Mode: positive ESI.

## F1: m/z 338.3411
338.3415 = 100 "C22H44NO+ (precursor)"
322.3180 = 4
321.3152 = 29 "C22H41O+ (NH3 lost)"
304.3075 = 5
303.3036 = 10 "C22H39+ (H2O + NH3 lost)"
254.2494 = 4
240.2311 = 4 "C15H30NO+ (C7H14 lost)"
223.2024 = 3
156.1389 = 5 "C9H18NO+ (C13H26 lost)"
149.1320 = 3 "C11H17+ (C11H27NO lost)"
139.1091 = 4
135.1169 = 3 "C10H15+"
128.1057 = 6
125.0971 = 3
123.1158 = 4 "C9H15+"
111.1150 = 6
100.0753 = 5 "C5H10NO+"
97.1002 = 7 "C7H13+"
95.0840 = 8
86.0589 = 4
83.0844 = 10
81.0688 = 3 "C6H9+"
Interpretation: C22H44NO+; most likely C22H43NO as [M+H]+. No structure assigned. Retention time: 399 s.

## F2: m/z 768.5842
768.5863 = 100 "C40H82NO12+ (precursor)"
751.5692 = 3
339.3269 = 10 "C22H43O2+"
256.2338 = 13
255.2305 = 85 "C16H31O2+"
228.2044 = 18
227.2000 = 98 "C14H27O2+"
200.1729 = 7
199.1692 = 100 "C12H23O2+"
172.1394 = 6
171.1377 = 63 "C10H19O2+"
85.0988 = 2
Interpretation: C40H82NO12+; most likely C40H78O12 as [M+NH4]+. No structure assigned. Class: Glycerolipids. Retention time: 414 s.
Chance of each structure for C40H78O12 [M+NH4]+: CCCCCCCCCCCC(=O)OCCOCCOCCOCCOCCOCCOCCOCCOCCOC(=O)CCCCCCCCC, p=0.44; CCCCCCCCCCCCCC(=O)OCCOCCOCCOCCOCCOCCOCCOCCOCCOC(=O)CCCCCCC (in silico), p=0.08; none of these, p=0.48

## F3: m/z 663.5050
660.4860 = 2
255.2330 = 5 "C16H31O2+"
228.2028 = 14
227.2006 = 88 "C14H27O2+"
200.1718 = 6
199.1688 = 100 "C12H23O2+"
171.1359 = 4
Interpretation: Composition C36H71O10+; not identified further. Another ion of the same compound would help confirm this. Retention time: 427 s.

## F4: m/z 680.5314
680.5322 = 51 "C36H74NO10+ (precursor)"
678.5883 = 3
677.5737 = 4
663.5399 = 2
539.5251 = 2
538.5129 = 10
537.4858 = 9 "C34H65O4+ (C2H9NO6 lost)"
508.5090 = 2
401.7064 = 2
315.2462 = 2
298.2740 = 2
256.2336 = 14
255.2307 = 73 "C16H31O2+"
233.1712 = 2
228.2034 = 8
227.2007 = 64 "C14H27O2+"
200.1707 = 5
199.1689 = 62 "C12H23O2+"
193.7908 = 2
172.1410 = 5
171.1376 = 100 "C10H19O2+"
163.1493 = 2
Interpretation: C36H74NO10+; most likely C36H70O10 as [M+NH4]+. No structure assigned. Retention time: 429 s.
Chance of each structure for C36H70O10 [M+NH4]+: CCCCCCCCCCCC(=O)OCCOCCOCCOCCOCCOCCOCCOC(=O)CCCCCCCCC, p=0.50; CCCCCCCCCCCCCC(=O)OCCOCCOCCOCCOCCOCCOCCOC(=O)CCCCCCC (in silico), p=0.06; none of these, p=0.44

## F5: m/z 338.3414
338.3416 = 100 "C22H44NO+ (precursor)"
322.3177 = 5
321.3149 = 28 "C22H41O+ (NH3 lost)"
304.3090 = 3
303.3040 = 12 "C22H39+ (H2O + NH3 lost)"
240.2312 = 4 "C15H30NO+ (C7H14 lost)"
226.2140 = 4
184.1689 = 4 "C11H22NO+ (C11H22 lost)"
156.1371 = 4 "C9H18NO+ (C13H26 lost)"
149.1320 = 4 "C11H17+ (C11H27NO lost)"
142.1221 = 4 "C8H16NO+ (C14H28 lost)"
135.1158 = 7 "C10H15+"
128.1075 = 5 "C7H14NO+"
121.1003 = 4 "C9H13+"
114.0898 = 4
111.1160 = 7 "C8H15+"
109.1005 = 5 "C8H13+"
100.0750 = 5 "C5H10NO+"
97.1004 = 12 "C7H13+"
95.0844 = 6 "C7H11+"
83.0846 = 11 "C6H11+"
81.0690 = 4 "C6H9+"
Interpretation: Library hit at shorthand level: FA 22:1 amide | C22H43NO | [M+H]+. Retention time: 442 s.

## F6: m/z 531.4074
531.4069 = 29 "C30H59O5S+ (precursor)"
528.4735 = 4
442.4140 = 4
363.2167 = 4
346.2227 = 4
345.2084 = 29 "C18H33O4S+ (C12H26O lost)"
292.2002 = 3
291.1982 = 12 "C15H31O3S+"
273.1876 = 8 "C15H29O2S+"
256.2587 = 4
195.0270 = 3
169.1973 = 9
123.0102 = 12 "C3H7O3S+"
113.1297 = 4
111.1168 = 5 "C8H15+"
106.0010 = 5
104.9994 = 100 "C3H5O2S+"
97.1008 = 3
85.1028 = 15
83.0883 = 4
79.0008 = 4
77.0057 = 10 "C2H5OS+"
Interpretation: [M+H]+ of C30H58O5S: CCCCCCCCCCCCOC(=O)CCSCCC(=O)OCCCCCCC(O)CCCCC, or an isomer much like it. Retention time: 486 s.
Chance of each structure for C30H58O5S [M+H]+: Didodecyl 3,3'-sulphinylbispropionate, CCCCCCCCCCCCOC(=O)CC[S+]([O-])CCC(=O)OCCCCCCCCCCCC, p=0.21; CCCCCCCCCCCCOC(=O)CCSCCC(=O)OCCCCCCC(O)CCCCC, p=0.12; none of these, p=0.67

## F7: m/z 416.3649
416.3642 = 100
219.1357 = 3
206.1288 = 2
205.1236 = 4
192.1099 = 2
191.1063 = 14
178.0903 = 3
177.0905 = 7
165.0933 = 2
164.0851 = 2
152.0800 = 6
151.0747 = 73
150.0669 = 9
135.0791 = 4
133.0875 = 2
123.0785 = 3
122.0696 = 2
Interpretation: Unassigned. Retention time: 531 s.

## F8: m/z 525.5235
508.5101 = 36
507.5131 = 11 "C34H67O2+ (H2O lost)"
300.2586 = 20
299.2580 = 100 "C18H35O3+"
283.2619 = 30 "C18H35O2+"
281.2468 = 20 "C18H33O2+"
265.2527 = 38 "C18H33O+"
263.2368 = 27 "C18H31O+"
253.2520 = 13 "C17H33O+"
247.2393 = 22
185.1542 = 14 "C11H21O2+"
181.1575 = 23 "C12H21O+"
177.1635 = 11 "C13H21+"
149.1319 = 10 "C11H17+"
141.1264 = 21 "C9H17O+"
139.1120 = 14 "C9H15O+"
111.1161 = 16 "C8H15+"
109.0995 = 14
97.1001 = 21 "C7H13+"
95.0851 = 13 "C7H11+"
83.0843 = 12
81.0701 = 19 "C6H9+"
Interpretation: C34H69O3+; most likely C34H68O3 as [M+H]+. No structure assigned. Class: Fatty Acyls. Retention time: 533 s.

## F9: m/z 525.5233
507.5182 = 13
300.2583 = 12
299.2563 = 35 "C18H35O3+"
283.2609 = 34
265.2515 = 100 "C18H33O+"
247.2399 = 34
199.1670 = 12
181.1579 = 17 "C12H21O+"
171.1374 = 12 "C10H19O2+"
163.1479 = 17 "C12H19+"
157.1235 = 13
153.1279 = 23 "C10H17O+"
149.1333 = 14 "C11H17+"
141.1273 = 17 "C9H17O+"
135.1170 = 12 "C10H15+"
125.0950 = 28 "C8H13O+"
109.0980 = 12
97.0999 = 23
95.0832 = 18
85.1003 = 22 "C6H13+"
83.0838 = 12
81.0682 = 15
Interpretation: C34H69O3+; most likely C34H68O3 as [M+H]+. No structure assigned. Class: Fatty Acyls. Retention time: 535 s.

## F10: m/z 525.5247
507.5154 = 19 "C34H67O2+ (H2O lost)"
299.2578 = 26 "C18H35O3+"
283.2638 = 77 "C18H35O2+"
266.2581 = 16
265.2512 = 100 "C18H33O+"
247.2404 = 66 "C18H31+"
227.2020 = 15
199.1707 = 17
167.1397 = 28
153.1252 = 25
149.1301 = 20
143.1073 = 18 "C8H15O2+"
139.1106 = 26 "C9H15O+"
135.1148 = 17
123.1158 = 15 "C9H15+"
121.0995 = 24
115.0754 = 15 "C6H11O2+"
111.1159 = 15 "C8H15+"
99.1141 = 15
97.1014 = 32 "C7H13+"
85.0989 = 25
83.0849 = 18 "C6H11+"
Interpretation: C34H69O3+; most likely C34H68O3 as [M+H]+. No structure assigned. Retention time: 536 s.

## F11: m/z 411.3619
411.3590 = 100 "C29H47O+ (precursor)"
409.2550 = 4
375.3238 = 5
352.1811 = 5
310.2563 = 4
282.2382 = 5
271.1962 = 6
231.1741 = 5 "C16H23O+ (C13H24 lost)"
211.1481 = 4 "C16H19+"
165.0988 = 6
139.1482 = 5 "C10H19+"
134.1014 = 5
121.0883 = 4
121.0650 = 6 "C8H9O+"
109.0637 = 18 "C7H9O+"
97.0985 = 5
97.0639 = 16 "C6H9O+"
95.0858 = 7 "C7H11+"
87.0420 = 5
85.1008 = 5 "C6H13+"
83.0851 = 60 "C6H11+"
83.0475 = 5
Interpretation: C29H47O+; most likely C29H46O as [M+H]+. No structure assigned. Retention time: 543 s.
Chance of each structure for C29H46O [M+H]+: Stigmasta-4,22-dien-3-one, CCC(C=CC(C)C1CCC2C3CCC4=CC(=O)CCC4(C)C3CCC12C)C(C)C, p=0.49; C=C(C)C(C)(C)CCC(C)C1CCC2C3CCC4=CC(=O)CCC4(C)C3CCC12C, p=0.04; CCC(=CCC(C)C)C(C)C1CCC2C3CCC4=CC(=O)CCC4(C)C3CCC12C, p=0.04; none of these, p=0.43

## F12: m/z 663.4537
663.4536 = 100 "C42H64O4P+ (precursor)"
609.3962 = 6
608.3943 = 34
607.3909 = 84 "C38H56O4P+ (C4H8 lost)"
552.3330 = 12
551.3278 = 28 "C34H48O4P+ (C8H16 lost)"
496.2683 = 12
495.2650 = 48 "C30H40O4P+ (C12H24 lost)"
441.2105 = 2
440.2072 = 11
439.2027 = 46 "C26H32O4P+"
384.1420 = 5
383.1407 = 24 "C22H24O4P+"
363.1727 = 2
328.0785 = 5
327.0780 = 29
307.1115 = 2
251.0465 = 14
147.1156 = 4
Interpretation: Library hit: Tris(2,4-di-tert-butylphenyl)phosphate; C42H63O4P; [M+H]+; CC(C)(C)c1ccc(OP(=O)(Oc2ccc(C(C)(C)C)cc2C(C)(C)C)Oc2ccc(C(C)(C)C)cc2C(C)(C)C)c(C(C)(C)C)c1. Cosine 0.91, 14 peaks. Retention time: 558 s.

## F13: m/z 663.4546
663.4540 = 100 "C42H64O4P+ (precursor)"
609.4005 = 5
608.3950 = 31
607.3914 = 87 "C38H56O4P+ (C4H8 lost)"
552.3329 = 10
551.3287 = 27 "C34H48O4P+ (C8H16 lost)"
497.2746 = 3
496.2680 = 9
495.2669 = 40 "C30H40O4P+ (C12H24 lost)"
440.2066 = 12
439.2039 = 48 "C26H32O4P+"
384.1425 = 5
383.1401 = 24 "C22H24O4P+"
328.0819 = 4
327.0776 = 26 "C18H16O4P+"
307.1111 = 4
251.0467 = 11
147.1168 = 3
Interpretation: Tris(2,4-di-tert-butylphenyl)phosphate, C42H63O4P, [M+H]+, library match (level 2). SMILES CC(C)(C)c1ccc(OP(=O)(Oc2ccc(C(C)(C)C)cc2C(C)(C)C)Oc2ccc(C(C)(C)C)cc2C(C)(C)C)c(C(C)(C)C)c1 No standard was run, so an isomer is possible. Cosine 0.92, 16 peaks. Retention time: 559 s.

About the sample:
Sample origin: Homo sapiens
Mass spectrometer: maXis
Study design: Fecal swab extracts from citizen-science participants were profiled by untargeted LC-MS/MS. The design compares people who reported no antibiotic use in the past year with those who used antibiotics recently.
Sample metadata: extract: 90% ethanol; method: RP C18 LC-MS/MS positive, maXis qTOF; material: feces (swab extract)
Project: AMG 500 antibiotics 09222016
Tags: Fecal, American Gut, antibiotic
